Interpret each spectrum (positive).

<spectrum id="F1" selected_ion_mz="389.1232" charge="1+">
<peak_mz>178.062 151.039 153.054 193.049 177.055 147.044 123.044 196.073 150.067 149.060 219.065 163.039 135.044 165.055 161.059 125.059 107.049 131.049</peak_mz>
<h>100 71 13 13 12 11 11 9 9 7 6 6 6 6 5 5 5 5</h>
<annotation>"C10H10O3+•" "C8H7O3+" "C8H9O3+" "C10H9O4+" "C10H9O3+" "C9H7O2+" "C7H7O2+" "" "" "C9H9O2+" "C12H11O4+" "C9H7O3+" "C8H7O2+" "C9H9O3+" "C10H9O2+" "C7H9O2+" "C7H7O+" "C9H7O+"</annotation>
</spectrum>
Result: Ion C20H21O8+, likely [M+H]+ of C20H20O8; structure open. Retention 10.3 min.
Possible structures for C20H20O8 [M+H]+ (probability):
COc1cc(C2Oc3cc(C=CC=O)cc(OC)c3OC2CO)cc(O)c1O 0.14
something else 0.86

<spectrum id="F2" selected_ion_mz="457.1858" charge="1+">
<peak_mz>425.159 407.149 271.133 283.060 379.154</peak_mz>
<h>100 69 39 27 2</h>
<annotation>"C24H25O7+ (loss of CH4O)" "C24H23O6+ (loss of CH6O2)" "C17H19O3+" "C16H11O5+" ""</annotation>
</spectrum>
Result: Composition C25H29O8+; not identified further. Retention 10.4 min.

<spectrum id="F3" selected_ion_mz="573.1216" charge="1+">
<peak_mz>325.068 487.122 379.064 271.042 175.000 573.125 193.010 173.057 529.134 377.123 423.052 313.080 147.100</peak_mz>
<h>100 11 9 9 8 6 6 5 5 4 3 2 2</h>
<annotation>"C16H14NaO6+" "C24H23O11+ (loss of CH3NaO3)" "C17H15O10+" "C9H12NaO8+" "C7H4NaO4+" "precursor" "C7H6NaO5+" "C9H10NaO2+" "" "" "" "" ""</annotation>
</spectrum>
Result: Ion C25H26NaO14+, likely [M+Na]+ of C25H26O14; structure open. Retention 10.4 min.

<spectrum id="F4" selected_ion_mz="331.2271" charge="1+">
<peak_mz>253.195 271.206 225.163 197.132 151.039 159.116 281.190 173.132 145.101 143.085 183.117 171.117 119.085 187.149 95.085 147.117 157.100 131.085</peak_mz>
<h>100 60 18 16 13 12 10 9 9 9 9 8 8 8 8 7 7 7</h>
<annotation>"C19H25+ (loss of C2H6O3)" "C19H27O+ (loss of C2H4O2)" "C17H21+" "C15H17+" "C8H7O3+" "C12H15+" "C20H25O+ (loss of CH6O2)" "C13H17+" "C11H13+" "C11H11+" "C14H15+" "C13H15+" "C9H11+" "" "C7H11+" "C11H15+" "C12H13+" "C10H11+"</annotation>
</spectrum>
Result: Composition C21H31O3+; not identified further. Retention 10.5 min.

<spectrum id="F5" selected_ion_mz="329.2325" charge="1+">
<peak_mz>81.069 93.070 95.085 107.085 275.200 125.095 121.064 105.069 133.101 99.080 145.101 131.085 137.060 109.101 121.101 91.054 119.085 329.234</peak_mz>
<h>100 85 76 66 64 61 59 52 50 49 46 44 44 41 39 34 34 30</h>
<annotation>"C6H9+" "C7H9+" "C7H11+" "C8H11+" "C18H27O2+ (loss of 3 H2O)" "C8H13O+" "C8H9O+" "C8H9+" "C10H13+" "C6H11O+" "C11H13+" "C10H11+" "C8H9O2+" "C8H13+" "C9H13+" "C7H7+" "C9H11+" "precursor"</annotation>
</spectrum>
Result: Composition C18H33O5+; not identified further. Retention 10.6 min.

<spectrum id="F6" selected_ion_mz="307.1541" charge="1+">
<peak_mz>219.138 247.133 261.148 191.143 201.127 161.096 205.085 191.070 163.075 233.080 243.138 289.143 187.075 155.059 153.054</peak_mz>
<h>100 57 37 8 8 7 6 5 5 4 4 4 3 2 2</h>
<annotation>"C14H19O2+ (loss of C3H4O3)" "C15H19O3+ (loss of C2H4O2)" "C16H21O3+ (loss of CH2O2)" "C13H19O+" "C14H17O+" "C11H13O+" "C12H13O3+" "C11H11O3+" "C10H11O2+" "C13H13O4+ (loss of C4H10O)" "" "" "" "" ""</annotation>
</spectrum>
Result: Ion C17H23O5+, likely [M+H]+ of C17H22O5; structure open. Retention 10.7 min.

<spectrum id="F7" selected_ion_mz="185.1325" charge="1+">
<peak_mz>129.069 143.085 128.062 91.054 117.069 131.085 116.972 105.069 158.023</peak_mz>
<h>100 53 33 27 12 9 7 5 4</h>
<annotation>"C10H9+ (loss of C4H8)" "C11H11+ (loss of C3H6)" "C10H8+•" "C7H7+ (loss of C7H10)" "C9H9+ (loss of C5H8)" "C10H11+ (loss of C4H6)" "" "C8H9+ (loss of C6H8)" ""</annotation>
</spectrum>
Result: Composition C14H17+; not identified further. Retention 11.1 min.

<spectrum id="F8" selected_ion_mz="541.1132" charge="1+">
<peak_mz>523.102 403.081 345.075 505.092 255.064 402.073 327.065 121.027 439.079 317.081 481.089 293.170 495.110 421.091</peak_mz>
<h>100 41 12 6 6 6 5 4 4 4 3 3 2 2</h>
<annotation>"C30H19O9+ (loss of H2O)" "C23H15O7+" "C21H13O5+" "C30H17O8+ (loss of 2 H2O)" "C15H11O4+" "" "C21H11O4+" "C7H5O2+" "" "" "" "" "" ""</annotation>
</spectrum>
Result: Ion C30H21O10+, likely [M+H]+ of C30H20O10; structure open. Retention 11.3 min.

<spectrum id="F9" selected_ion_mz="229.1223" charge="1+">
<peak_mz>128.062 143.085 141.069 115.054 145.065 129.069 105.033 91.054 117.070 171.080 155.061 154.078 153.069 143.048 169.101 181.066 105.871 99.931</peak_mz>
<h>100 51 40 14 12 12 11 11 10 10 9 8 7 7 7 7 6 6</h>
<annotation>"C10H8+•" "C11H11+ (loss of C4H6O2)" "C11H9+ (loss of C4H8O2)" "C9H7+" "C10H9O+ (loss of C5H8O)" "C10H9+" "C7H5O+" "C7H7+" "C9H9+" "C12H11O+ (loss of C3H6O)" "" "" "C12H9+ (loss of C3H8O2)" "C10H7O+ (loss of C5H10O)" "C13H13+ (loss of C2H4O2)" "" "" ""</annotation>
</spectrum>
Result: Composition C15H17O2+; not identified further. Retention 11.3 min.

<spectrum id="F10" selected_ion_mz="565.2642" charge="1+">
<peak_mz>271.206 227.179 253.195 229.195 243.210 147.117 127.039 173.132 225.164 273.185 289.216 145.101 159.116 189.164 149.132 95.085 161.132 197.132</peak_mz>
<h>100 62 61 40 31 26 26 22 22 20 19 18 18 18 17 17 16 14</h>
<annotation>"C19H27O+" "C17H23+" "C19H25+" "C17H25+" "C18H27+" "C11H15+" "C6H7O3+" "C13H17+" "C17H21+" "C18H25O2+" "C19H29O2+" "C11H13+" "C12H15+" "C14H21+" "C11H17+" "C7H11+" "C12H17+" "C15H17+"</annotation>
</spectrum>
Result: Composition C29H41O11+; not identified further. Retention 11.3 min.

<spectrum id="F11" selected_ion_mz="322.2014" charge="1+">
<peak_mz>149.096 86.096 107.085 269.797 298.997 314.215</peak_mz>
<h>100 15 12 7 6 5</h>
<annotation>"C10H13O+" "C5H12N+" "C8H11+" "" "" ""</annotation>
</spectrum>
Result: Composition C18H28NO4+; not identified further. Class: Carboxylic acids and derivatives. Retention 11.5 min.

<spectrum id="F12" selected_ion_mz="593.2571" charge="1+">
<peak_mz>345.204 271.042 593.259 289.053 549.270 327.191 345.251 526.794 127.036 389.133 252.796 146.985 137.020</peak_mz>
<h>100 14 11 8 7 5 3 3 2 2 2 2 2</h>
<annotation>"C19H30NaO4+" "C9H12NaO8+" "precursor" "C9H14NaO9+" "" "C19H28NaO3+" "" "" "" "" "" "" ""</annotation>
</spectrum>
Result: Ion C28H42NaO12+, likely [M+Na]+ of C28H42O12; structure open. Retention 11.5 min.

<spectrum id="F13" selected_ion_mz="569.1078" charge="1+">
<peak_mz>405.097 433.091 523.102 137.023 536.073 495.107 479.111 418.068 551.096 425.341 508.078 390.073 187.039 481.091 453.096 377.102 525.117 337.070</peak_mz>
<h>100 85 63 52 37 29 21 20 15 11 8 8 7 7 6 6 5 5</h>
<annotation>"C23H17O7+" "C24H17O8+" "C30H19O9+ (loss of CH2O2)" "C7H5O3+" "C30H16O10+•" "C29H19O8+ (loss of C2H2O3)" "C29H19O7+ (loss of C2H2O4)" "C23H14O8+•" "C31H19O10+ (loss of H2O)" "" "" "" "C11H7O3+" "C28H17O8+ (loss of C3H4O3)" "C27H17O7+" "" "C30H21O9+ (loss of CO2)" "C19H13O6+"</annotation>
</spectrum>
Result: Ion C31H21O11+, likely [M+H]+ of C31H20O11; structure open. Retention 11.6 min.

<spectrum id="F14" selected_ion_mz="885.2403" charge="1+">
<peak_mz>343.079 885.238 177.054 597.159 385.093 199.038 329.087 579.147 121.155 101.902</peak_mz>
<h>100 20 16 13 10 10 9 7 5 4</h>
<annotation>"C18H15O7+" "precursor" "C10H9O3+" "C30H29O13+" "C11H22NaO13+" "C12H7O3+" "" "" "" ""</annotation>
</spectrum>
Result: [M+Na]+ of C40H46O21: COc1cc(C=CC(=O)OCC2OC(COC(C)=O)(OC3OC(COC(C)=O)C(OC(C)=O)C(O)C3OC(C)=O)C(OC(=O)C=Cc3ccc(O)c(OC)c3)C2O)ccc1O, or an isomer much like it. Class: Carboxylic acids and derivatives. Retention 12.4 min.
Possible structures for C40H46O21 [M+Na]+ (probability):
COc1cc(C=CC(=O)OCC2OC(COC(C)=O)(OC3OC(COC(C)=O)C(OC(C)=O)C(O)C3OC(C)=O)C(OC(=O)C=Cc3ccc(O)c(OC)c3)C2O)ccc1O 0.17
COc1cc(C=CC(=O)OCC2OC(COC(C)=O)(OC3OC(COC(C)=O)C(O)C(OC(C)=O)C3OC(C)=O)C(OC(=O)C=Cc3ccc(O)c(OC)c3)C2O)ccc1O 0.10
COc1cc(C=CC(=O)OCC2OC(COC(C)=O)(OC3OC(COC(C)=O)C(OC(C)=O)C(OC(C)=O)C3O)C(OC(=O)C=Cc3ccc(O)c(OC)c3)C2O)ccc1O 0.06
COc1cc(C=CC(=O)OCC2OC(CO)(OC3OC(COC(C)=O)C(OC(C)=O)C(O)C3OC(C)=O)C(OC(=O)C=Cc3ccc(OC(C)=O)c(OC)c3)C2O)ccc1O (in silico) 0.04
something else 0.63

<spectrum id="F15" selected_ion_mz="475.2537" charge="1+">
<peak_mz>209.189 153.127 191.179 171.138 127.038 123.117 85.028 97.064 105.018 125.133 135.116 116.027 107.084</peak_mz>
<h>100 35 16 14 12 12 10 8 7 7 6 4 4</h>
<annotation>"C14H25O+" "C10H17O+" "C14H23+" "C10H19O2+" "C6H7O3+" "C9H15+" "C4H5O2+" "C6H9O+" "C3H5O4+" "C9H17+" "C10H15+" "" ""</annotation>
</spectrum>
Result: Tentative composition C23H39O10+. Retention 12.4 min.

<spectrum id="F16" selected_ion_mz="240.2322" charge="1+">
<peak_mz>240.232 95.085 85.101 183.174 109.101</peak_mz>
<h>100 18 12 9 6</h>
<annotation>"precursor" "C7H11+" "C6H13+" "C12H23O+ (loss of C3H7N)" "C8H13+"</annotation>
</spectrum>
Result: Composition C15H30NO+; not identified further. Retention 12.5 min.

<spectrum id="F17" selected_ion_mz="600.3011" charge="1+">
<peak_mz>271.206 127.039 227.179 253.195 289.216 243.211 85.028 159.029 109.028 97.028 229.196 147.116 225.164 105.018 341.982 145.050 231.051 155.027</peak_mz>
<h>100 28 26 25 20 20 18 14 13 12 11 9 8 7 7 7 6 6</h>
<annotation>"C19H27O+" "C6H7O3+" "C17H23+" "C19H25+" "C19H29O2+" "C18H27+" "C4H5O2+" "C6H7O5+" "C6H5O2+" "C5H5O2+" "" "C11H15+" "C17H21+" "C3H5O4+" "" "C6H9O4+" "" ""</annotation>
</spectrum>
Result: Ion C29H46NO12+, likely [M+NH4]+ of C29H42O12; structure open. Retention 12.6 min.

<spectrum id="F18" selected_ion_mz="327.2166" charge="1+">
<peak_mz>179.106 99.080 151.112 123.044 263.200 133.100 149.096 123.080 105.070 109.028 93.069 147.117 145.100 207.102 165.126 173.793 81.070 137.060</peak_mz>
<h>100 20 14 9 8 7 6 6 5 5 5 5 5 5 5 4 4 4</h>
<annotation>"C11H15O2+" "C6H11O+" "C10H15O+" "C7H7O2+" "C17H27O2+ (loss of CH2O2 + H2O)" "C10H13+" "C10H13O+" "C8H11O+" "C8H9+" "C6H5O2+" "C7H9+" "C11H15+" "C11H13+" "" "C11H17O+" "" "C6H9+" "C8H9O2+"</annotation>
</spectrum>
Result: Composition C18H31O5+; not identified further. Retention 13.7 min.

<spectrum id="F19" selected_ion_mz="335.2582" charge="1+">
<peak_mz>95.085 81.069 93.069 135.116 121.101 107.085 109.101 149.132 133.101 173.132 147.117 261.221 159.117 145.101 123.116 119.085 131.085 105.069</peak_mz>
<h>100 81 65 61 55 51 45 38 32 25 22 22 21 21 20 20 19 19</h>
<annotation>"C7H11+" "C6H9+" "C7H9+" "C10H15+" "C9H13+" "C8H11+" "C8H13+" "C11H17+" "C10H13+" "C13H17+" "C11H15+" "C18H29O+ (loss of C3H6O2)" "C12H15+" "C11H13+" "C9H15+" "C9H11+" "C10H11+" "C8H9+"</annotation>
</spectrum>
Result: Composition C21H35O3+; not identified further. Retention 13.8 min.

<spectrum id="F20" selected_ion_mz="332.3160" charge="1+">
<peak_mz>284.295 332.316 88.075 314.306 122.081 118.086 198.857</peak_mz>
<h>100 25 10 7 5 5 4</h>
<annotation>"C18H38NO+ (loss of CH4O2)" "precursor" "C4H10NO+" "" "C4H12NO3+" "C5H12NO2+" ""</annotation>
</spectrum>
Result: Ion C19H42NO3+, likely [M+H]+ of C19H41NO3; structure open. Retention 13.9 min.
Possible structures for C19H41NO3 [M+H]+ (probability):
CCCCCCCCCCCCCCC[N+]([O-])(CCO)CCO (in silico) 0.20
something else 0.80

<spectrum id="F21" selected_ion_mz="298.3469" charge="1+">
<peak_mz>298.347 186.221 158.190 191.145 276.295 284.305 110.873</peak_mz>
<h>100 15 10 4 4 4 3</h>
<annotation>"precursor" "C12H28N+" "C10H24N+" "" "" "" ""</annotation>
</spectrum>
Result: Composition C20H44N+; not identified further. Class: Organonitrogen compounds. Retention 14.5 min.

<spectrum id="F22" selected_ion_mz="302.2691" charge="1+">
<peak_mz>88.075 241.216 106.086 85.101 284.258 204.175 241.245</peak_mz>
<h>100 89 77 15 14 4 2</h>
<annotation>"C4H10NO+" "C15H29O2+ (loss of C2H7NO)" "C4H12NO2+" "C6H13+" "C17H34NO2+ (loss of H2O)" "" ""</annotation>
</spectrum>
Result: Ion C17H36NO3+, likely [M+H]+ of C17H35NO3; structure open. Class: Fatty Acyls. Retention 15.0 min.
Possible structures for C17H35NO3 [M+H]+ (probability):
N,N-bis(2-hydroxyethyl)tridecanamide, CCCCCCCCCCCCC(=O)N(CCO)CCO 0.48
2-(2-hydroxyethylamino)ethyl tridecanoate, CCCCCCCCCCCCC(=O)OCCNCCO 0.06
something else 0.46

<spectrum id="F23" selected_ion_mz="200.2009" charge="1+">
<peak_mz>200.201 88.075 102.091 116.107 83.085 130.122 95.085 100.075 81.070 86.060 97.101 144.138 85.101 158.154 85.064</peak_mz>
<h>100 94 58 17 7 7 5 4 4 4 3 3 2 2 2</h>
<annotation>"precursor" "C4H10NO+" "C5H12NO+ (loss of C7H14)" "C6H14NO+ (loss of C6H12)" "C6H11+" "C7H16NO+ (loss of C5H10)" "C7H11+" "" "" "" "" "" "" "" ""</annotation>
</spectrum>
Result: Ion C12H26NO+, likely [M+H]+ of C12H25NO; structure open. Retention 15.4 min.
Possible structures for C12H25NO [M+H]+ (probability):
Dodecanamide, CCCCCCCCCCCC(N)=O 0.44
N,N-Dimethyldecanamide, CCCCCCCCCC(=O)N(C)C 0.05
something else 0.51

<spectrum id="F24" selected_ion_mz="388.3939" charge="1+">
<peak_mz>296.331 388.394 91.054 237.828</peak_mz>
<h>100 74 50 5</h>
<annotation>"C20H42N+ (loss of C7H8)" "precursor" "C7H7+" ""</annotation>
</spectrum>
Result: Composition C27H50N+; not identified further. Class: Benzene and substituted derivatives. Retention 15.5 min.

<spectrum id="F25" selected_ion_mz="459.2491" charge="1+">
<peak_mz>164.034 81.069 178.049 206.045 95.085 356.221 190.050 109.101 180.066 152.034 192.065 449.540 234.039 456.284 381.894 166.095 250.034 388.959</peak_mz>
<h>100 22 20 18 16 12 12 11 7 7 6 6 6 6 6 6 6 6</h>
<annotation>"C8H6NO3+" "C6H9+" "C9H8NO3+" "C10H8NO4+" "C7H11+" "C22H30NO3+" "C10H8NO3+" "C8H13+" "C9H10NO3+" "C7H6NO3+" "C10H10NO3+" "" "C11H8NO5+" "" "" "" "C11H8NO6+" ""</annotation>
</spectrum>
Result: Ion C25H35N2O6+, likely [M+H]+ of C25H34N2O6; structure open. Retention 15.7 min.

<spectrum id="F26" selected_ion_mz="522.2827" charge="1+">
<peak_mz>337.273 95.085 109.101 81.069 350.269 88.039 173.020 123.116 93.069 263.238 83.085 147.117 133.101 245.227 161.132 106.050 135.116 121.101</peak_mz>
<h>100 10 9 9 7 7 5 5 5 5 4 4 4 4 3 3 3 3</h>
<annotation>"C21H37O3+" "C7H11+" "C8H13+" "C6H9+" "C21H36NO3+" "C3H6NO2+" "C3H10O6P+" "C9H15+" "C7H9+" "" "C6H11+" "" "" "" "" "" "" ""</annotation>
</spectrum>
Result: Composition C24H45NO9P+; not identified further. Class: Glycerophospholipids. Retention 17.4 min.

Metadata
Organism: Sorghum bicolor
Instrument: Orbitrap Fusion
Sample metadata: strain: accession PI29; method: HSS T3 reversed-phase LC, positive ESI, Orbitrap Fusion; material: root
Project: Sorghum Root Metabolomics
MassIVE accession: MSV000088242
